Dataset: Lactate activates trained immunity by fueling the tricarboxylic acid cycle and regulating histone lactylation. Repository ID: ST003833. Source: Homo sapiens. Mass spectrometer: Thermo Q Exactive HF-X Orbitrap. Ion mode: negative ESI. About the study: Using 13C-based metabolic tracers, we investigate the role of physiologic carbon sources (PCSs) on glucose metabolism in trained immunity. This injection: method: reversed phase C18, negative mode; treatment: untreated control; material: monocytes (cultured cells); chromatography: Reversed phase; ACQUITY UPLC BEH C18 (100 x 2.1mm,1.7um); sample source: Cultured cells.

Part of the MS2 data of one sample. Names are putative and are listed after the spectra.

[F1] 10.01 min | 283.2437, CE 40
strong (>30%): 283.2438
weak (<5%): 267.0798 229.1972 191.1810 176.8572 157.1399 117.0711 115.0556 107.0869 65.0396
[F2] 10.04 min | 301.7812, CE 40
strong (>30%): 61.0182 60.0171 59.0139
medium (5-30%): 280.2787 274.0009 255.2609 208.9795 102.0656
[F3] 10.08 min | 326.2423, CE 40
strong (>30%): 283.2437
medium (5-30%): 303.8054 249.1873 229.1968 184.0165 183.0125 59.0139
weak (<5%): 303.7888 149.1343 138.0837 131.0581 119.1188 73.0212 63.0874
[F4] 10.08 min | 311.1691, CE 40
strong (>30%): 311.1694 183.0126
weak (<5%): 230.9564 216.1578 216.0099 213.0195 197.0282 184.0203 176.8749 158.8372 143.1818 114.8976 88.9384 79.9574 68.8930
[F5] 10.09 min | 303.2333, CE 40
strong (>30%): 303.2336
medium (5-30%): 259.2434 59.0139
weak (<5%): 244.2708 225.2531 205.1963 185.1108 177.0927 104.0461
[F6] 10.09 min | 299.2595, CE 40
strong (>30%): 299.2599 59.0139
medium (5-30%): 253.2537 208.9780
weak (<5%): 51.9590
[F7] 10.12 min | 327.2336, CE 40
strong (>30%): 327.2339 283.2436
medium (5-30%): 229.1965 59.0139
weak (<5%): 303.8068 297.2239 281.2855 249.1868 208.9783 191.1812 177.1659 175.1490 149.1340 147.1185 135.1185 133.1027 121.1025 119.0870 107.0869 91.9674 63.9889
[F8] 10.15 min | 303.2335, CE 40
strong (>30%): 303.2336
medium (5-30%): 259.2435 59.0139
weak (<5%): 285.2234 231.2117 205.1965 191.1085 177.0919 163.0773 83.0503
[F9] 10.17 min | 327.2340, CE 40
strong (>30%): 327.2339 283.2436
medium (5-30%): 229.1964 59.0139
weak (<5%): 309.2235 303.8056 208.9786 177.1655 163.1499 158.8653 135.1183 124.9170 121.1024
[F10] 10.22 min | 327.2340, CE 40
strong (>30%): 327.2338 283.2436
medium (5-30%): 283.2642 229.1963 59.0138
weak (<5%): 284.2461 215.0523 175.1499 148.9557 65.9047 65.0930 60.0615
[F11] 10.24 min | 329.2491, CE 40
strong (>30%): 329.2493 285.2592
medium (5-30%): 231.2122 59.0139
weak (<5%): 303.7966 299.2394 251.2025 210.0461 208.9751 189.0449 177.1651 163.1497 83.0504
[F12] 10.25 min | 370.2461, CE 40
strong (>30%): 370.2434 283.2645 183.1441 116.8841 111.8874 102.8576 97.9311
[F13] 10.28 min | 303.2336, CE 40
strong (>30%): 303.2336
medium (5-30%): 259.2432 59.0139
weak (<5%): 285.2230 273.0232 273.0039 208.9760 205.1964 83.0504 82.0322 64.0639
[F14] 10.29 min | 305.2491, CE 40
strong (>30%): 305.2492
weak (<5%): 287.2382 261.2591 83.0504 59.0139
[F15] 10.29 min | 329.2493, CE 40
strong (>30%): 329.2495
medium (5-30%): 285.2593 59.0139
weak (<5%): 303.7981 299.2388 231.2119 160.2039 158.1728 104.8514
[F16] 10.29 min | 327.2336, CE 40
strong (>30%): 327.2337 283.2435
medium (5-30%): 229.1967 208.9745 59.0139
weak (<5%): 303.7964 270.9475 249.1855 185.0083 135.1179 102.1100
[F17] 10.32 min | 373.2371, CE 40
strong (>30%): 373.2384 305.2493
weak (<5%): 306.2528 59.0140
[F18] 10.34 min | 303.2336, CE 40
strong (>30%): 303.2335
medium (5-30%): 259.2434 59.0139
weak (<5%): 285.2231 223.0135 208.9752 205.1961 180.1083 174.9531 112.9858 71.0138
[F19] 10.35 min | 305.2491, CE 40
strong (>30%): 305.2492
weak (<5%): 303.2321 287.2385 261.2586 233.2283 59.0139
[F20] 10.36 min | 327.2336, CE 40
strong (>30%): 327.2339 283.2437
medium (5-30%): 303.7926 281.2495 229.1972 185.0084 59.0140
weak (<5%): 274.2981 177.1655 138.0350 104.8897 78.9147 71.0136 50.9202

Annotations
F1 (283.2437): Composition C21H31-; not identified further. May be an in-source fragment.
Peaks: m/z 65.0396 C5H5-; m/z 107.0869 C8H11-; m/z 115.0556 C9H7-; m/z 117.0711 C9H9-; m/z 191.1810 C14H23- loss of C7H8; m/z 229.1972 C17H25- loss of C4H6; m/z 283.2438 precursor
F2 (301.7812): Unassigned.
F3 (326.2423): No confident match or formula.
F4 (311.1691): Likely formula C17H28O3S ([M-H]-, ion C17H27O3S-).
Peaks: m/z 183.0126 C8H7O3S-; m/z 197.0282 C9H9O3S-; m/z 311.1694 precursor
Ranked candidates for C17H28O3S [M-H]-: 4-undecan-3-ylbenzenesulfonic acid, CCCCCCCCC(CC)c1ccc(S(=O)(=O)O)cc1 (0.13); 4-undecan-6-ylbenzenesulfonic acid, CCCCCC(CCCCC)c1ccc(S(=O)(=O)O)cc1 (0.11); C11-LAS, CCCCCCC(CCCC)c1ccc(S(=O)(=O)O)cc1 (0.07); 4-undecan-2-ylbenzenesulfonic acid, CCCCCCCCCC(C)c1ccc(S(=O)(=O)O)cc1 (0.07); other (0.62)
F5 (303.2333): Composition C20H31O2-; not identified further. Confidence 1.00.
Peaks: m/z 59.0139 C2H3O2-; m/z 177.0927 C11H13O2-; m/z 205.1963 C15H25- loss of C5H6O2; m/z 259.2434 C19H31- loss of CO2; m/z 303.2336 precursor
F6 (299.2595): Composition C18H35O3-; not identified further. Confidence 1.00.
Peaks: m/z 59.0139 C2H3O2-; m/z 253.2537 C17H33O- loss of CH2O2; m/z 299.2599 precursor
F7 (327.2336): Lipid FA 22:6 (C22H32O2, [M-H]-); chains and positions are not fixed.
Peaks: m/z 59.0139 C2H3O2-; m/z 135.1185 C10H15-; m/z 229.1965 C17H25- loss of C5H6O2; m/z 283.2436 C21H31- loss of CO2; m/z 327.2339 precursor
F8 (303.2335): C20H32O2, seen as [M-H]-: FA 20:4. The chain is known only by its carbons and double bonds.
Peaks: m/z 59.0139 C2H3O2-; m/z 83.0503 C5H7O-; m/z 163.0773 C10H11O2-; m/z 177.0919 C11H13O2-; m/z 191.1085 C12H15O2-; m/z 205.1965 C15H25- loss of C5H6O2; m/z 231.2117 C17H27- loss of C3H4O2; m/z 259.2435 C19H31- loss of CO2; m/z 285.2234 C20H29O- loss of H2O; m/z 303.2336 precursor
F9 (327.2340): Lipid FA 22:6 (C22H32O2, [M-H]-); chains and positions are not fixed. Confidence 0.93.
Peaks: m/z 59.0139 C2H3O2-; m/z 121.1024 C9H13-; m/z 135.1183 C10H15-; m/z 163.1499 C12H19-; m/z 177.1655 C13H21-; m/z 229.1964 C17H25- loss of C5H6O2; m/z 283.2436 C21H31- loss of CO2; m/z 309.2235 C22H29O- loss of H2O; m/z 327.2339 precursor
F10 (327.2340): Lipid FA 22:6 (C22H32O2, [M-H]-); chains and positions are not fixed.
Peaks: m/z 59.0138 C2H3O2-; m/z 175.1499 C13H19-; m/z 229.1963 C17H25- loss of C5H6O2; m/z 283.2436 C21H31- loss of CO2; m/z 327.2338 precursor
F11 (329.2491): Composition C22H33O2-; not identified further. Likely class: Fatty Acyls. Confidence 1.00.
Peaks: m/z 59.0139 C2H3O2-; m/z 231.2122 C17H27- loss of C5H6O2; m/z 285.2592 C21H33- loss of CO2; m/z 299.2394 C21H31O- loss of CH2O; m/z 329.2493 precursor
F12 (370.2461): No confident match or formula.
F13 (303.2336): Likely formula C20H32O2 ([M-H]-, ion C20H31O2-). Likely class: Fatty Acyls. Confidence 0.95.
Peaks: m/z 59.0139 C2H3O2-; m/z 83.0504 C5H7O-; m/z 205.1964 C15H25- loss of C5H6O2; m/z 259.2432 C19H31- loss of CO2; m/z 285.2230 C20H29O- loss of H2O; m/z 303.2336 precursor
F14 (305.2491): Likely formula C20H34O2 ([M-H]-, ion C20H33O2-). Likely class: Fatty Acyls. Confidence 0.99.
Peaks: m/z 59.0139 C2H3O2-; m/z 83.0504 C5H7O-; m/z 261.2591 C19H33- loss of CO2; m/z 287.2382 C20H31O- loss of H2O; m/z 305.2492 precursor
F15 (329.2493): Composition C22H33O2-; not identified further.
Peaks: m/z 59.0139 C2H3O2-; m/z 231.2119 C17H27- loss of C5H6O2; m/z 285.2593 C21H33- loss of CO2; m/z 329.2495 precursor
F16 (327.2336): Lipid FA 22:6 (C22H32O2, [M-H]-); chains and positions are not fixed. Confidence 0.93.
Peaks: m/z 59.0139 C2H3O2-; m/z 135.1179 C10H15-; m/z 229.1967 C17H25- loss of C5H6O2; m/z 283.2435 C21H31- loss of CO2; m/z 327.2337 precursor
F17 (373.2371): Composition C21H34NaO4-; not identified further. Another ion of the same compound would help confirm this.
Peaks: m/z 59.0140 C2H3O2-; m/z 305.2493 C20H33O2- loss of CHNaO2; m/z 373.2384 precursor
F18 (303.2336): Likely formula C20H32O2 ([M-H]-, ion C20H31O2-).
Peaks: m/z 59.0139 C2H3O2-; m/z 71.0138 C3H3O2-; m/z 205.1961 C15H25- loss of C5H6O2; m/z 259.2434 C19H31- loss of CO2; m/z 285.2231 C20H29O- loss of H2O; m/z 303.2335 precursor
F19 (305.2491): Likely formula C20H34O2 ([M-H]-, ion C20H33O2-). Likely class: Fatty Acyls.
Peaks: m/z 59.0139 C2H3O2-; m/z 233.2283 C17H29- loss of C3H4O2; m/z 261.2586 C19H33- loss of CO2; m/z 287.2385 C20H31O- loss of H2O; m/z 305.2492 precursor
F20 (327.2336): Composition C22H31O2-; not identified further. Confidence 0.99.
Peaks: m/z 59.0140 C2H3O2-; m/z 71.0136 C3H3O2-; m/z 177.1655 C13H21-; m/z 229.1972 C17H25- loss of C5H6O2; m/z 283.2437 C21H31- loss of CO2; m/z 327.2339 precursor
